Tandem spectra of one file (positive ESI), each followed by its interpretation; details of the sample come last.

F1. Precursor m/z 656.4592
81.0698	4	C6H9+
83.0491	3
86.0964	22	C5H12N+
93.0698	4	C7H9+
95.0854	7	C7H11+
100.1119	100	C6H14N+
105.0697	3
107.0852	7	C8H11+
109.1011	5	C8H13+
117.0908	5	C6H13O2+
119.0855	5	C9H11+
121.1008	4
123.1166	2
133.1011	6
146.1170	4
147.1164	4	C11H15+
149.0959	4
159.1167	4
172.1331	5	C9H18NO2+
181.0259	4
228.1595	18	C12H22NO3+
236.1488	5	C10H22NO5+
259.1697	7	C17H23O2+
260.1724	5
285.2167	15	C15H29N2O3+
299.2322	33	C16H31N2O3+
327.2273	34	C17H31N2O4+
369.1824	5
395.2520	5
440.3116	5	C23H42N3O5+
446.3455	4
458.3199	11	C23H44N3O6+ (loss of C10H18N2O2)
611.3398	2
611.4370	55	C32H59N4O7+ (loss of CH3NO)
639.3206	6
639.4303	46	C33H59N4O8+ (loss of NH3)
Ion C33H62N5O8+, likely [M+NH4]+ of C33H58N4O8; structure open. tR 11.0 min.
Chance of each structure for C33H58N4O8 [M+NH4]+: CC(C)CC1NC(=O)C(C(C)C)NC(=O)CC(C)COC(=O)C(CC(C)C)N(C)C(=O)C(C(C)C)NC(=O)C(C(C)C)OC1=O 0.16 | Sporidesmolide-I, CC(C)CC1N=C(O)C(C(C)C)N=C(O)C(C(C)C)OC(=O)C(CC(C)C)N(C)C(=O)C(C(C)C)N=C(O)C(C(C)C)OC1=O 0.07 | none of these 0.77

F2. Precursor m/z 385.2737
81.0699	41	C6H9+
83.0856	28	C6H11+
93.0696	25	C7H9+
95.0853	63	C7H11+
97.1010	22	C7H13+
105.0699	29	C8H9+
107.0854	41	C8H11+
109.1010	48	C8H13+
119.0853	31	C9H11+
121.1009	42
123.0801	18	C8H11O+
123.1166	36	C9H15+
125.0959	37	C8H13O+
133.1010	26
135.0802	29	C9H11O+
135.1165	34	C10H15+
139.0750	25	C8H11O2+
145.1010	26
147.1165	43	C11H15+
149.0958	22	C10H13O+
149.1323	23	C11H17+
157.1010	25	C12H13+
159.1165	32
161.1320	21	C12H17+
163.1116	23	C11H15O+
163.1483	16	C12H19+
171.1163	23	C13H15+
173.1323	33	C13H17+
175.1118	16	C12H15O+
175.1478	20	C13H19+
191.1428	16	C13H19O+ (loss of C12H18O2)
201.1269	23	C14H17O+ (loss of C11H20O2)
219.1377	73	C14H19O2+ (loss of C11H18O)
303.1373	70
367.2641	56
385.2724	100	C25H37O3+ precursor
Composition C25H37O3+; not identified further. tR 11.0 min.

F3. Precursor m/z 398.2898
81.0699	2
83.0855	2
85.1011	16	C6H13+
87.0440	2
93.0699	3
95.0854	5	C7H11+
97.1012	1
105.0698	3
107.0855	2
109.1012	4
117.0544	100	C5H9O3+
119.0853	2
121.0646	8	C8H9O+
121.1009	3
123.0803	1
123.1166	3
133.0646	7	C9H9O+
133.1009	1
135.0802	4
135.1167	2
137.1324	1
147.1163	1
149.0597	2
149.0959	13	C10H13O+
149.1320	2
161.0803	1
165.0909	4
177.0907	12	C11H13O2+
247.2046	2
255.1222	40	C13H19O5+ (loss of C9H21N)
331.2616	2
345.2776	1
349.2744	2
363.2866	1
366.2449	2
380.2621	3
Ion C22H40NO5+, likely [M+NH4]+ of C22H36O5; structure open. tR 11.0 min.

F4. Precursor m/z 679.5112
81.0699	4	C6H9+
83.0493	2
86.0964	45	C5H12N+
93.0695	3
95.0487	3
95.0854	6	C7H11+
105.0700	2
107.0855	2
109.0649	2
109.1008	3
119.0854	3
121.1009	3
123.0800	3
123.1169	2
125.0959	2
145.1011	4
147.1169	3
157.1008	2
171.1166	2
184.0734	11
199.1801	51	C11H23N2O+
227.1752	100	C12H23N2O2+
267.2431	2
295.2370	9	C17H31N2O2+
337.0225	9
338.0278	3
340.2588	66	C18H34N3O3+
393.0854	2
408.3226	4
425.3506	8
453.3427	51	C24H45N4O4+
526.1825	8
566.4269	25	C30H56N5O5+ (loss of C6H11NO)
581.2422	2
582.2435	16
638.3063	8
Composition C36H67N6O6+; not identified further. tR 11.0 min.

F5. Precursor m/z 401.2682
81.0699	63	C6H9+
83.0856	30	C6H11+
85.0284	24	C4H5O2+
91.0541	39	C7H7+
93.0698	47	C7H9+
95.0854	83	C7H11+
97.1011	30	C7H13+
105.0698	32	C8H9+
107.0854	73	C8H11+
109.1010	77	C8H13+
119.0853	43	C9H11+
121.0645	58	C8H9O+
121.1010	90
123.0802	30	C8H11O+
123.1166	38	C9H15+
125.0959	37	C8H13O+
131.0856	26	C10H11+
133.1007	50
135.1163	47	C10H15+
137.0959	39	C9H13O+
137.1319	25	C10H17+
145.1010	38
147.1165	61	C11H15+
149.0960	30	C10H13O+
149.1325	36	C11H17+
157.1007	24	C12H13+
159.1169	37
161.1320	33	C12H17+
167.0852	100	C13H11+
171.1167	27	C13H15+
173.1321	38	C13H17+
175.1484	26	C13H19+
187.1482	24	C14H19+
369.2400	23
383.2484	38
383.2977	63
Composition C25H37O4+; not identified further. tR 11.0 min.

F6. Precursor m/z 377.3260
81.0700	12	C6H9+
83.0856	12	C6H11+
85.1012	100	C6H13+
89.0596	10
93.0698	7	C7H9+
95.0855	17	C7H11+
97.1012	9	C7H13+
99.0804	5	C6H11O+
99.1167	8	C7H15+
103.0752	9	C5H11O2+
105.0698	4	C8H9+
107.0853	10	C8H11+
109.1012	14	C8H13+
111.1167	5	C8H15+
117.0909	22	C6H13O2+
119.0854	6	C9H11+
121.1010	11
123.0803	7	C8H11O+
123.1166	8	C9H15+
133.0857	5
133.1009	5
135.1167	8	C10H15+
137.1323	4	C10H17+
141.1636	7	C10H21+
145.1008	6
147.1169	6	C11H15+
149.1325	7	C11H17+
159.1170	5
161.1323	7	C12H17+
163.1481	5	C12H19+
173.1320	4	C13H17+
195.1228	4	C8H19O5+ (loss of C13H26)
237.1682	4
341.2841	5
359.2560	4
359.2949	11
Ion C21H45O5+, likely [M+H]+ of C21H44O5; structure open. tR 11.1 min.

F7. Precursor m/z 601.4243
79.0542	19	C6H7+
81.0700	47	C6H9+
93.0698	52	C7H9+
95.0854	48	C7H11+
105.0697	60	C8H9+
107.0854	55	C8H11+
109.1012	53	C8H13+
119.0854	100	C9H11+
121.1010	75
123.0804	20	C8H11O+
131.0854	37	C10H11+
133.1011	70
135.0801	52	C9H11O+
135.1165	20	C10H15+
137.0960	19	C9H13O+
143.0854	47	C11H11+
145.1011	85
147.0802	69	C10H11O+
147.1169	38	C11H15+
149.0961	22	C10H13O+
157.1012	58	C12H13+
159.0805	24	C11H11O+
159.1167	39
161.0962	47	C11H13O+
165.0909	25	C10H13O2+
169.1011	24	C13H13+
171.1168	44	C13H15+
173.1323	43	C13H17+
175.1477	21	C13H19+
183.1167	20	C14H15+
185.1322	27	C14H17+
197.1318	30	C15H17+
199.1483	23	C15H19+
201.1269	19	C14H17O+
211.1481	24	C16H19+
221.1534	21	C14H21O2+
Composition C40H57O4+; not identified further. Class: Prenol lipids. tR 11.1 min.

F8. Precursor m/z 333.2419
81.0701	76	C6H9+
83.0855	30	C6H11+
85.0649	32	C5H9O+
85.1012	100	C6H13+
89.0596	56
93.0697	50	C7H9+
95.0490	27	C6H7O+
95.0854	99	C7H11+
97.1011	26	C7H13+
105.0697	31	C8H9+
107.0853	52	C8H11+
109.1011	70	C8H13+
117.0909	31	C6H13O2+
119.0854	50	C9H11+
121.1010	58
123.0804	28	C8H11O+
123.1166	60	C9H15+
127.0757	25	C7H11O2+
133.1006	37
135.1167	42	C10H15+ (loss of C11H18O3)
145.1010	52
147.1166	33	C11H15+ (loss of C10H18O3)
149.1319	53	C11H17+ (loss of C10H16O3)
159.1165	42
161.1323	36	C12H17+ (loss of C9H16O3)
173.1328	27	C13H17+ (loss of C8H16O3)
191.1788	31	C14H23+ (loss of C7H10O3)
197.1171	25	C11H17O3+ (loss of C10H16)
199.1483	32	C15H19+ (loss of C6H14O3)
201.1634	92	C15H21+ (loss of C6H12O3)
241.1950	29	C18H25+ (loss of C3H8O3)
297.2565	29
301.2156	28	C20H29O2+ (loss of CH4O)
315.2312	51	C21H31O2+ (loss of H2O)
315.2615	52
333.2418	48	C21H33O3+ precursor
Tentative composition C21H33O3+. tR 11.1 min.

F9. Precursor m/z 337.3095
81.0698	18	C6H9+
83.0855	9	C6H11+
93.0699	6	C7H9+
95.0854	28	C7H11+
97.1010	53	C7H13+
99.0804	5	C6H11O+
105.0698	3
107.0852	10	C8H11+
109.1010	31	C8H13+
111.1166	7	C8H15+
119.0856	5	C9H11+
121.1010	10
123.1167	16	C9H15+
125.1324	8	C9H17+
127.1114	5	C8H15O+
133.1007	4
135.1165	8	C10H15+
137.1322	100	C10H17+
141.1271	31	C9H17O+ (loss of C13H24O)
147.1166	5	C11H15+ (loss of C11H26O2)
149.1325	9	C11H17+ (loss of C11H24O2)
151.1479	9	C11H19+ (loss of C11H22O2)
155.1426	11	C10H19O+ (loss of C12H22O)
156.1013	4
159.1164	4
163.1479	6	C12H19+ (loss of C10H22O2)
165.1636	11	C12H21+ (loss of C10H20O2)
167.1428	3
175.1479	5	C13H19+ (loss of C9H22O2)
177.1638	7	C13H21+ (loss of C9H20O2)
183.1738	5	C12H23O+ (loss of C10H18O)
191.1789	4	C14H23+ (loss of C8H18O2)
205.1956	3
269.1852	4
287.2737	5	C21H35+ (loss of CH6O2)
337.3094	99	C22H41O2+ precursor
Composition C22H41O2+; not identified further. tR 11.2 min.

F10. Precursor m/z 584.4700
81.0699	16	C6H9+
83.0854	23	C6H11+
85.0648	7	C5H9O+
85.1010	13	C6H13+
87.0438	7	C4H7O2+
89.0596	100	C4H9O2+
93.0697	16	C7H9+
95.0853	23	C7H11+
101.0960	69	C6H13O+
105.0698	13	C8H9+
107.0854	21	C8H11+
109.1009	21	C8H13+
111.0802	6	C7H11O+
115.0751	6	C6H11O2+
117.0908	61	C6H13O2+
119.0852	21	C9H11+
121.1011	18
123.1167	7	C9H15+
133.0858	63
133.1011	17
135.0803	7	C9H11O+
135.1169	6	C10H15+
145.1012	12
147.1164	6	C11H15+
149.0962	11	C10H13O+
159.1163	13
159.1375	24	C9H19O2+
161.1327	5	C12H17+
171.1161	6	C13H15+
173.1312	9	C13H17+
177.1120	21	C8H17O4+
208.9592	31
371.0645	7
371.2267	14	C16H35O9+
447.3463	6
584.4717	13	C30H66NO9+ precursor
Ion C30H66NO9+, likely [M+NH4]+ of C30H62O9; structure open. tR 11.2 min.

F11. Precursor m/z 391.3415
81.0700	15	C6H9+
83.0856	13	C6H11+
85.0648	4	C5H9O+
85.1012	100	C6H13+
89.0597	10
93.0696	7	C7H9+
95.0854	13	C7H11+
97.1012	8	C7H13+
99.0802	3
99.1167	9	C7H15+
105.0698	4	C8H9+
107.0855	9	C8H11+
109.1011	15	C8H13+
111.1166	6	C8H15+
117.0909	30	C6H13O2+
119.0851	7	C9H11+
121.1009	9
123.1167	11	C9H15+
125.0959	3
133.0855	5
133.1011	4
135.1165	9	C10H15+
137.1324	5	C10H17+
141.1635	6	C10H21+
145.1009	6
147.1164	6	C11H15+
149.1322	8	C11H17+
159.1168	5
161.1324	5	C12H17+
163.1480	4
173.1324	4
187.1476	4	C14H19+
195.1219	4
355.3005	4
373.2702	4
373.3127	7
Ion C22H47O5+, likely [M+H]+ of C22H46O5; structure open. tR 11.3 min.

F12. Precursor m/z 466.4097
81.0699	3
83.0855	7	C6H11+
85.1011	100	C6H13+
89.0596	28
95.0853	3
97.1010	8	C7H13+
99.0802	2
99.1166	13	C7H15+
101.0957	6	C6H13O+
107.0855	1
109.1011	3
111.1163	5	C8H15+
115.0751	3
117.0907	48	C6H13O2+
121.1015	2
123.1167	2
125.1323	2
133.0856	18
135.1166	1
139.1478	4	C10H19+
141.1635	15	C10H21+
151.0961	2
175.1328	9	C9H19O3+
177.1120	3
193.1429	2
199.2054	4
233.1736	3
239.1484	16	C10H23O6+
251.1837	1
257.2466	4
386.2946	1
447.3448	5
449.3835	11	C25H53O6+ (loss of NH3)
Ion C25H56NO6+, likely [M+NH4]+ of C25H52O6; structure open. tR 11.5 min.
Chance of each structure for C25H52O6 [M+NH4]+: CCCCCCCCCCOCC(C)OCC(C)OCC(C)OCC(C)OCC(C)O (in silico) 0.19 | CCCCCCCCCCOC(C)COC(C)COC(C)COC(C)COC(C)CO 0.04 | none of these 0.77
